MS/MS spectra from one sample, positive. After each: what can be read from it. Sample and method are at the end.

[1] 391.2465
55.0183 8 C3H3O+
57.0339 7 C3H5O+
67.0545 7 C5H7+
69.0702 12 C5H9+
71.0856 9 C5H11+
73.8912 6
79.0543 9 C6H7+
81.0699 12 C6H9+
86.0693 6
91.0539 8 C7H7+
93.0697 8 C7H9+
97.0647 8 C6H9O+
105.0699 6 C8H9+
107.0489 8 C7H7O+
107.0856 8 C8H11+
109.0649 7 C7H9O+
117.0697 8 C9H9+
121.0295 5
129.0545 31 C6H9O3+
131.0847 12 C10H11+
133.0645 6 C9H9O+
145.0647 6 C10H9O+
145.1008 6 C11H13+
147.0800 9 C10H11O+
159.0798 6 C11H11O+
171.1163 6 C13H15+
199.1477 6 C15H19+
201.1273 6 C14H17O+
215.1424 9 C15H19O+
257.1895 9 C18H25O+
283.3376 5
299.1988 11
324.2819 6
350.2373 6
373.1967 11
391.2479 100 precursor
Call: Ion formula C23H35O5+; adduct and structure open. Elutes at 5.2 min.
Candidates, with the chance of each: CCCCCC(O)C=CC1C=CC(=O)C1CC=CCCCC(=O)OC(CO)CO as [M+H-H2O]+ (0.04); CCCCCC(O)C=CC1C(=O)C=CC1CC=CCCCC(=O)OC(CO)CO as [M+H-H2O]+ (0.04); CCCCCC(O)C=CC1C2CC(OO2)C1CC=CCCCC(=O)OCC(O)CO as [M+H-2H2O]+ (0.03); not listed (0.89)

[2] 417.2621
57.0338 6 C3H5O+
67.0544 12 C5H7+
71.0495 5 C4H7O+
73.0596 5
81.0699 21 C6H9+
91.0543 22 C7H7+
93.0700 21 C7H9+
95.0857 9 C7H11+
97.0646 6 C6H9O+
105.0697 21 C8H9+
107.0852 9 C8H11+
109.0647 20 C7H9O+
117.0691 6 C9H9+
118.9600 6
119.0853 11 C9H11+
129.0544 7 C6H9O3+
129.0696 22 C10H9+
131.0853 22 C10H11+
133.1012 7 C10H13+
143.0849 8 C11H11+
145.1010 7 C11H13+
147.0802 10 C10H11O+
155.0856 6 C12H11+
169.1010 9 C13H13+
173.1319 6 C13H17+
181.1001 6 C14H13+
189.1273 7 C13H17O+
207.1154 6
211.1482 8 C16H19+
235.1483 9
253.1578 8 C18H21O+
292.0846 5
307.2050 9 C22H27O+
325.2143 19
345.2055 6 C21H29O4+
417.2618 100 precursor
Call: Ion formula C25H37O5+; adduct and structure open. Elutes at 5.4 min.

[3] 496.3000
50.9773 5
55.0546 6 C4H7+
57.0704 8 C4H9+
62.0604 48 C2H8NO+
67.0545 11 C5H7+
69.0700 10 C5H9+
71.0858 8 C5H11+
81.0699 24 C6H9+
83.0855 14 C6H11+
86.0964 7 C5H12N+
95.0854 32 C7H11+
97.1009 12 C7H13+
107.0853 7 C8H11+
109.1008 12 C8H13+
111.0802 6 C7H11O+
121.1006 11 C9H13+
141.1282 7
155.0102 22 C3H8O5P+
173.0213 8 C3H10O6P+
184.0736 22 C5H15NO4P+
202.8661 6
245.2263 14 C18H29+
263.2359 23 C18H31O+
281.2466 7 C18H33O2+
337.2710 8
355.2834 100 C21H39O4+
435.2515 21 C21H40O7P+
Call: Ion formula C23H47NO8P+; adduct and structure open. Elutes at 5.5 min.

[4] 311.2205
55.0183 7
55.0547 10 C4H7+
67.0545 16 C5H7+
69.0338 4 C4H5O+
69.0701 11 C5H9+
71.0857 30 C5H11+
79.0544 4 C6H7+
81.0701 17 C6H9+
83.0491 4 C5H7O+
83.0854 12 C6H11+
91.0541 10 C7H7+
93.0697 18 C7H9+
95.0487 4 C6H7O+
95.0854 52 C7H11+
97.1011 11 C7H13+
99.0803 26 C6H11O+
107.0854 11 C8H11+
109.1011 26 C8H13+
111.0804 20 C7H11O+
119.0854 17 C9H11+
125.0957 7
133.1010 10 C10H13+
135.1169 4 C10H15+
137.0959 33 C9H13O+
139.1115 4
141.0904 13
151.1115 51 C10H15O+
159.1164 4 C12H15+
163.1116 4 C11H15O+
165.0903 8 C10H13O2+
177.1270 9 C12H17O+
195.1378 19 C12H19O2+
275.2001 14 C18H27O2+
293.2103 100 C18H29O3+
294.2134 8
311.2198 7 precursor
Call: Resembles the [M+H-H2O]+ spectrum of FA 18:1;O2 (m/z 297.2424); the precursor differs by +O -H2. 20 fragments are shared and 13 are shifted. Ion formula C18H31O4+. Suggests CH2 oxidized to a carbonyl. Treat the relationship as a lead only. Elutes at 5.9 min.

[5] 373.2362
55.0547 4 C4H7+
57.0338 5 C3H5O+
67.0543 6 C5H7+
69.0337 4 C4H5O+
79.0544 6 C6H7+
81.0699 26 C6H9+
86.0961 6
93.0699 10 C7H9+
95.0487 5 C6H7O+
95.0859 6 C7H11+
97.0647 6 C6H9O+
98.0138 5
105.0700 8 C8H9+
107.0489 7 C7H7O+
107.0631 4
109.0649 11 C7H9O+
109.1011 5 C8H13+
117.0695 6 C9H9+
119.0852 7 C9H11+
121.0638 6 C8H9O+
129.0695 6 C10H9+
133.1012 6 C10H13+
149.0962 7 C10H13O+
171.1166 6 C13H15+
173.1329 5 C13H17+
184.0728 10 C9H12O4+•
187.1121 6 C13H15O+
189.1263 7 C13H17O+
191.1696 5
305.1883 6 C22H25O+
323.2007 7 C22H27O2+
333.2037 10
341.2083 7
355.2260 8 C23H31O3+
370.2797 6
373.2356 100 precursor
Call: Formula only (level 4): ion C23H33O4+; adduct uncertain. Elutes at 5.9 min.

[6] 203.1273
55.0179 1
55.0547 17 C4H7+
56.9653 2
67.0545 8 C5H7+
69.0337 7 C4H5O+
69.0702 4
72.0942 1
79.0543 7 C6H7+
81.0700 3
83.0855 24 C6H11+
91.0538 6 C7H7+
93.0698 8 C7H9+
97.1010 80 C7H13+
98.1045 2
105.0697 2
107.0853 28 C8H11+
111.9680 4
117.0695 4
119.0850 3
125.0959 100 C8H13O+
126.0997 2
133.1010 2
135.0803 20 C9H11O+
143.0860 2
153.0909 16 C9H13O2+
157.1216 4 C9H17O2+
171.1017 2
184.9310 2
189.1114 2
203.1274 30 precursor
Call: Ion formula C10H19O4+; adduct and structure open. Elutes at 6.3 min.

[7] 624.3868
60.0811 3
86.0964 13 C5H12N+
104.1068 13 C5H14NO+
124.9995 5 C2H6O4P+
184.0730 100 C5H15NO4P+
185.0766 4
Call: Ion formula C30H59NO10P+; adduct and structure open. Elutes at 6.4 min.

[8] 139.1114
55.0183 6 C3H3O+
55.0546 30 C4H7+
56.0499 8
56.9426 4
56.9652 20
57.0339 10 C3H5O+
57.9352 5
67.0544 19 C5H7+
69.0337 7 C4H5O+
69.0701 17 C5H9+
71.0493 5 C4H7O+
71.0858 4
72.9373 12
74.0966 11
79.0543 33 C6H7+
81.0699 12 C6H9+
83.0491 100 C5H7O+
83.0856 6 C6H11+
84.0522 3
90.9476 5
91.0541 5 C7H7+
93.0698 38 C7H9+
94.0731 2
95.0489 5 C6H7O+
95.0854 17 C7H11+
97.0647 23 C6H9O+
97.9911 2
98.9611 4
98.9839 4
111.0804 3
113.9635 8
116.9717 37
121.0645 3
121.1009 10 C9H13+
131.9742 3
139.1115 49 precursor
Call: Ion formula C9H15O+; adduct and structure open. Elutes at 6.6 min.
Candidates for C9H14O [M+H]+, with the chance of each: 2,4-Nonadienal, CCCCC=CC=CC=O (0.25); not listed (0.75)

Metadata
Organism: Mus musculus
MS platform: Q Exactive
Preparation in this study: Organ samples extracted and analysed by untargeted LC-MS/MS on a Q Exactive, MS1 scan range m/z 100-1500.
Sex: female
Project: ABX 3D Mouse Plates 22-28
Keywords: 3DMouse
